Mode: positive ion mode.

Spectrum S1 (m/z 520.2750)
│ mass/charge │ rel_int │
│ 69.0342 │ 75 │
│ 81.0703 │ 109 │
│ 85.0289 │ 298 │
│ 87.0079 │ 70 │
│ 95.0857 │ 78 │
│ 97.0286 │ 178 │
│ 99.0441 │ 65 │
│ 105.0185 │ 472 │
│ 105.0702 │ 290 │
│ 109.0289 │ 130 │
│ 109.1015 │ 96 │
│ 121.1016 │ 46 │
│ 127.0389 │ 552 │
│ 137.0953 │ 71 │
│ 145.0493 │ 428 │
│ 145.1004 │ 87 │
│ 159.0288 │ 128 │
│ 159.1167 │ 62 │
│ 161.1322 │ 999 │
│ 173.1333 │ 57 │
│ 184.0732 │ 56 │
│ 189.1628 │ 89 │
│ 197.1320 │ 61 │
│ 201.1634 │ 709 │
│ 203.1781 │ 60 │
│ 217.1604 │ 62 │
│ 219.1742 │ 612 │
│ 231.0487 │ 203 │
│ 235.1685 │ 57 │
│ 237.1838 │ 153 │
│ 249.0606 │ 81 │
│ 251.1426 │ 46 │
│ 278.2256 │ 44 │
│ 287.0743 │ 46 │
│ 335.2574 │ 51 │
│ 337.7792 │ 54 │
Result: Likely formula C24H38O11 ([M+NH4]+, ion C24H42NO11+). Elutes at 5.1 min.

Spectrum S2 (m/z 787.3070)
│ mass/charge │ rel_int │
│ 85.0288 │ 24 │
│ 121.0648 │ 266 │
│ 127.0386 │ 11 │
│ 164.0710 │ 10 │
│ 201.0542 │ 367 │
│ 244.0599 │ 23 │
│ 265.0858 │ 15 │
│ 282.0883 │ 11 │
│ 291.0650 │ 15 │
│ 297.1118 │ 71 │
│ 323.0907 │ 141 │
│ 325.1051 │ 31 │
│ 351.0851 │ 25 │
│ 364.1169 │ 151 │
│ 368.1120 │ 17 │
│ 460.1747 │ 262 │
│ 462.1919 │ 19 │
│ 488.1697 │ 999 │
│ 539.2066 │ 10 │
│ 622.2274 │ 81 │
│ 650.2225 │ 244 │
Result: Fragments: 650.2225 C34H36NO12+, 488.1697 C28H26NO7+, 460.1747 C27H26NO6+, 364.1169 C21H18NO5+, 201.0542 C12H9O3+, 121.0648 C8H9O+. Likely formula C42H46N2O13 ([M+H]+, ion C42H47N2O13+). Likely class: Lignan glycosides. Elutes at 5.1 min.

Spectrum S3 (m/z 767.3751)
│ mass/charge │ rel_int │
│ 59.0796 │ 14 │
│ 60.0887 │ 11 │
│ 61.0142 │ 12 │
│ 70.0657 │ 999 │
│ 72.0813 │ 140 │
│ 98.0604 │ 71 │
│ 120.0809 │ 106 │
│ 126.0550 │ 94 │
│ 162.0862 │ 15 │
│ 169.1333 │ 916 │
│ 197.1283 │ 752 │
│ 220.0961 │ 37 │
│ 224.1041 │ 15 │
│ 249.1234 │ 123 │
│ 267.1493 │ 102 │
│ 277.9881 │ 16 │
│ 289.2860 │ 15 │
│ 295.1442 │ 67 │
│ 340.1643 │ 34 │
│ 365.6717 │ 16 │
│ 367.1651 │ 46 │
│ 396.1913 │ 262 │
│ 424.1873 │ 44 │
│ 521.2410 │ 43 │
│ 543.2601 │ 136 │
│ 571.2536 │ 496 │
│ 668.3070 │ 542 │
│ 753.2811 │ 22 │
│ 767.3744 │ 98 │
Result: Peaks explained: 197.1283 C10H17N2O2+, 169.1333 C9H17N2O+, 70.0657 C4H8N+. Likely formula C42H50N6O8 ([M+H]+, ion C42H51N6O8+). Elutes at 5.2 min.

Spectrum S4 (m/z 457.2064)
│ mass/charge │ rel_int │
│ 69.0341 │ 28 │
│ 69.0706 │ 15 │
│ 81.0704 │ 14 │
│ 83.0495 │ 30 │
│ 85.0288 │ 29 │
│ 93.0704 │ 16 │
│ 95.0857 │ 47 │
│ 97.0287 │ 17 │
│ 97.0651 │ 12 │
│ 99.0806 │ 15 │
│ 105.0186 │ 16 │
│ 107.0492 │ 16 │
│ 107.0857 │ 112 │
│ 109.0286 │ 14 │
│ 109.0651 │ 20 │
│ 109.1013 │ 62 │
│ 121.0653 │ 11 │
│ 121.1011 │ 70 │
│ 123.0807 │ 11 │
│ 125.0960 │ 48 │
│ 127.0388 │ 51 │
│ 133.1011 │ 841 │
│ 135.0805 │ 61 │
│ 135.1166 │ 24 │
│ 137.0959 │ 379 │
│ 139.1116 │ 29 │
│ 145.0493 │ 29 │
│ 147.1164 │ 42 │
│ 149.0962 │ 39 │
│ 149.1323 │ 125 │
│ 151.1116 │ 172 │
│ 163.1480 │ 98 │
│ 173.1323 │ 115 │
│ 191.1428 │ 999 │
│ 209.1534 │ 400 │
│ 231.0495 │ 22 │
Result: Peaks explained: 191.1428 C13H19O+, 133.1011 C10H13+. Composition C22H33O10+; not identified further. Elutes at 5.1 min.

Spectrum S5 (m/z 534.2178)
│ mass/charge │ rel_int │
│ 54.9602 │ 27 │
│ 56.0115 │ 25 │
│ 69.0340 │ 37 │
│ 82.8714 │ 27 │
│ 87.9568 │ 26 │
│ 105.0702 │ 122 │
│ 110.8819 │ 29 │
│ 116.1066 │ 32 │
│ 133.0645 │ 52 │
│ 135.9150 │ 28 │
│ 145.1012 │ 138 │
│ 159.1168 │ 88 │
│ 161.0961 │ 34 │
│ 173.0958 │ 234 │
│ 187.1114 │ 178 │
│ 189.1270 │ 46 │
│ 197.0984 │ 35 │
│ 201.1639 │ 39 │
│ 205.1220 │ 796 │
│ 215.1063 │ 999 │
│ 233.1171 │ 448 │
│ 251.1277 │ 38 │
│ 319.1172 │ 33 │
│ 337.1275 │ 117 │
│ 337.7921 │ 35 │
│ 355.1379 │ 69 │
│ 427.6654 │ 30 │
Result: Fragments: 233.1171 C14H17O3+, 215.1063 C14H15O2+, 205.1220 C13H17O2+. Likely formula C23H32O13 ([M+NH4]+, ion C23H36NO13+). Elutes at 5.1 min.

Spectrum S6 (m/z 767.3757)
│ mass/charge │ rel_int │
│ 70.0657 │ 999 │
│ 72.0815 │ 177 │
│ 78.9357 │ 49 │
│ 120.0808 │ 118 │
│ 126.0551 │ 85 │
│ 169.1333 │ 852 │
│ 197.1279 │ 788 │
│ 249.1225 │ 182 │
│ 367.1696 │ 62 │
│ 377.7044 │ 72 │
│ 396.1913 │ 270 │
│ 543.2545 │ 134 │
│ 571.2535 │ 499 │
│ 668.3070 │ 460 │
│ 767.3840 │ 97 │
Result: Fragments: 169.1333 C9H17N2O+, 70.0657 C4H8N+. Likely formula C42H50N6O8 ([M+H]+, ion C42H51N6O8+). Elutes at 5.2 min.

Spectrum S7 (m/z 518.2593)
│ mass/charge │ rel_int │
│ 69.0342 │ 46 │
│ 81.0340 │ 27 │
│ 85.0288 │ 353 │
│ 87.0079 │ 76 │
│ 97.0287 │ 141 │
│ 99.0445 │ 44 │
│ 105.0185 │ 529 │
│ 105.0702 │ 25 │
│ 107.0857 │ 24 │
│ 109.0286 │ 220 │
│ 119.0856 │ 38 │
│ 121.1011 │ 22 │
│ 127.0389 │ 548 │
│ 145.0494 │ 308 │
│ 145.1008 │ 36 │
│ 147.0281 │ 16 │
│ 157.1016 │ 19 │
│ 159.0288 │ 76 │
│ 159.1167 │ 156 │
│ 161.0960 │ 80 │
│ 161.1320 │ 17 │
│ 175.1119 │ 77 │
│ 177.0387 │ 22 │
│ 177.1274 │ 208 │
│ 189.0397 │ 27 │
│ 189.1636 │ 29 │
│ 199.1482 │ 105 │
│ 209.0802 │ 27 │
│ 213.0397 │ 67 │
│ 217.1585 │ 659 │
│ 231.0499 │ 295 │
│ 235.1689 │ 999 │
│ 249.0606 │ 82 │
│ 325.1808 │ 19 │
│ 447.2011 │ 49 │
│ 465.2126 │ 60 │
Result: Fragments: 235.1689 C15H23O2+, 217.1585 C15H21O+, 145.0494 C6H9O4+, 127.0389 C6H7O3+, 105.0185 C3H5O4+, 85.0288 C4H5O2+. Likely formula C24H36O11 ([M+NH4]+, ion C24H40NO11+). Likely class: Prenol lipids. Elutes at 5.1 min.

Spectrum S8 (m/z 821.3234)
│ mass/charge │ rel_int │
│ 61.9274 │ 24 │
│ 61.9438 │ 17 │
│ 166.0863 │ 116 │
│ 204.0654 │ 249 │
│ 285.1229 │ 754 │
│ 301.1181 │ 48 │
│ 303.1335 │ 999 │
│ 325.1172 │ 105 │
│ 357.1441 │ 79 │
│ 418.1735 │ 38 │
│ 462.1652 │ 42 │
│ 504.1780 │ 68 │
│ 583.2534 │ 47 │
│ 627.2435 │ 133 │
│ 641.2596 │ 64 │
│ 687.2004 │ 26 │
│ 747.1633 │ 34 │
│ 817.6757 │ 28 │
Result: Fragments: 303.1335 C16H19N2O4+, 285.1229 C16H17N2O3+, 204.0654 C11H10NO3+. Likely formula C41H48N4O14 ([M+H]+, ion C41H49N4O14+). Elutes at 5.2 min.
Ranked candidates: COC(=O)C1C(=O)c2c([nH]c(Cc3[nH]c(C=O)c(C)c3CCOC3OC(CO)C(O)C(O)C3O)c2C)C1c1[nH]c(C=C2NC(=O)C(C3CO3)=C2C)c(C)c1CCC(=O)O as [M+H]+ (in silico) (0.10); Ep-PxB-2, COC(=O)C1C(=O)c2c([nH]c(Cc3[nH]c(C=O)c(C)c3CCOC3OC(CO)C(O)C(O)C3O)c2C)C1c1[nH]c(C=C2NC(=O)C(C(O)CO)=C2C)c(C)c1CCC(=O)O as [M+H-H2O]+ (0.04); COC(=O)C1C(=O)c2c([nH]c(Cc3[nH]c(C=O)c(C)c3CCOC3OC(CO)C=C(O)C3O)c2C)C1c1[nH]c(C=C2NC(=O)C(C(O)CO)=C2C)c(C)c1CCC(=O)O as [M+H]+ (in silico) (0.03); not listed (0.83)

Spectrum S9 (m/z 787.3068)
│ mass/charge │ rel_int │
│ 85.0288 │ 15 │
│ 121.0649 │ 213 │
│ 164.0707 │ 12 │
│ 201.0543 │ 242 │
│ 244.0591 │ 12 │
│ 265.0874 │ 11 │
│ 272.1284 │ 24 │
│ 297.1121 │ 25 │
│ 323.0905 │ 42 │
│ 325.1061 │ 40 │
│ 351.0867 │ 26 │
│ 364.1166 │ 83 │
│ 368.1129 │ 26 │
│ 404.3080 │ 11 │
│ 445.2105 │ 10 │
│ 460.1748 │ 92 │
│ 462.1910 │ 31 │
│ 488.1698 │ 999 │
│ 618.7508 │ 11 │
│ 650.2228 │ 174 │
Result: Peaks explained: 488.1698 C28H26NO7+, 201.0543 C12H9O3+. Likely formula C42H46N2O13 ([M+H]+, ion C42H47N2O13+). Likely class: Lignan glycosides. Elutes at 5.1 min.

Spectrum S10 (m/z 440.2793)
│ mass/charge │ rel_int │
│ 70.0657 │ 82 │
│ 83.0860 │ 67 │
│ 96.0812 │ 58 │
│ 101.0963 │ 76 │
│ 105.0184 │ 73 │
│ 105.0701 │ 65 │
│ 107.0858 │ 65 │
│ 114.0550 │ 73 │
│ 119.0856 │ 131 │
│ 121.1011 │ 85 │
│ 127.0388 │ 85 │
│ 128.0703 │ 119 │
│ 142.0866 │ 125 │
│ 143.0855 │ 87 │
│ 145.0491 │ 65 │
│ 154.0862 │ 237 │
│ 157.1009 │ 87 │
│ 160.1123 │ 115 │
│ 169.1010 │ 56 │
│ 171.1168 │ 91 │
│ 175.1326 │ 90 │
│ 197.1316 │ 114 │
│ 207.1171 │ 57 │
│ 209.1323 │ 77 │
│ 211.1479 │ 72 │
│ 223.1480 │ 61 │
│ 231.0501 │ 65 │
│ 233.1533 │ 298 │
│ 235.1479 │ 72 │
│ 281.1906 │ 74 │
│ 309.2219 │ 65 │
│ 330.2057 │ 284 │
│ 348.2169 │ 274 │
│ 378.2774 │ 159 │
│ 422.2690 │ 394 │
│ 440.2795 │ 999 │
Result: Main product ions: 422.2690 C27H36NO3+, 330.2057 C20H28NO3+, 233.1533 C15H21O2+. Composition C27H38NO4+; not identified further. Elutes at 5.2 min.

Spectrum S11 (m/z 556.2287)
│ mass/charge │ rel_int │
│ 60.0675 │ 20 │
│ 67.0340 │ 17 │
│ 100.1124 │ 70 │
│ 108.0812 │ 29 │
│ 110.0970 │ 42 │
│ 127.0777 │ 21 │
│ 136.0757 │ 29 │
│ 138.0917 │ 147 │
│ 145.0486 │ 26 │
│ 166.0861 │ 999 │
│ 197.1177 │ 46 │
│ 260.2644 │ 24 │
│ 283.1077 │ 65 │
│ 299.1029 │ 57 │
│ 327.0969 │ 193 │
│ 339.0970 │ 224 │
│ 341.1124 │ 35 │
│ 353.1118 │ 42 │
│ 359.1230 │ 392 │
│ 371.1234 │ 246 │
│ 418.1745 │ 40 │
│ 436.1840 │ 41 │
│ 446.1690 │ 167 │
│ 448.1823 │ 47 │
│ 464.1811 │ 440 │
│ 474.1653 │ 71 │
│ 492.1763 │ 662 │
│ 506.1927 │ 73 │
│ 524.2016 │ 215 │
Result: Fragment formulas: 492.1763 C26H26N3O7+, 464.1811 C25H26N3O6+, 166.0861 C9H12NO2+. Likely formula C28H33N3O9 ([M+H]+, ion C28H34N3O9+). Likely class: Tetrapyrroles and derivatives. Elutes at 5.1 min.

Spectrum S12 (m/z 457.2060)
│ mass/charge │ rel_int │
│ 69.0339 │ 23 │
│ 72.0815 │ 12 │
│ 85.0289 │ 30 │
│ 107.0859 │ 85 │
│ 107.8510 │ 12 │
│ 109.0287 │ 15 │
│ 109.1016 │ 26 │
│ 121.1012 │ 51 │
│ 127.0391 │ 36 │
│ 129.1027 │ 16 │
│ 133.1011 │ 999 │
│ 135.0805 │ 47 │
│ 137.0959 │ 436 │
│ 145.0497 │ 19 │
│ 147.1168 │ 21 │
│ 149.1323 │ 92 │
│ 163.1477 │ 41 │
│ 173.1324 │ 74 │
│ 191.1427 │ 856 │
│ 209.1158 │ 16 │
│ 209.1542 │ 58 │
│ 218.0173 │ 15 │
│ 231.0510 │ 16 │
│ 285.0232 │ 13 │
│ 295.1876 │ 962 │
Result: Main product ions: 191.1427 C13H19O+, 173.1324 C13H17+, 149.1323 C11H17+, 137.0959 C9H13O+, 133.1011 C10H13+, 107.0859 C8H11+. Likely formula C22H32O10 ([M+H]+, ion C22H33O10+). Likely class: Fatty Acyls. Elutes at 5.2 min.
Ranked candidates for C22H32O10 [M+H]+: CC1=CC(=O)CC(C)(C)C1C=CC(C)OC1OC(COC(=O)CC(=O)O)C(O)C(O)C1O (in silico) (0.19); not listed (0.81)

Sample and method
Organism listed for the study: Viridiplantae
Mass spectrometer: Orbitrap Fusion
Setting: botanical garden, adult live plants
Study: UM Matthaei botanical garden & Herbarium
Keywords: Plant peptides
Accession: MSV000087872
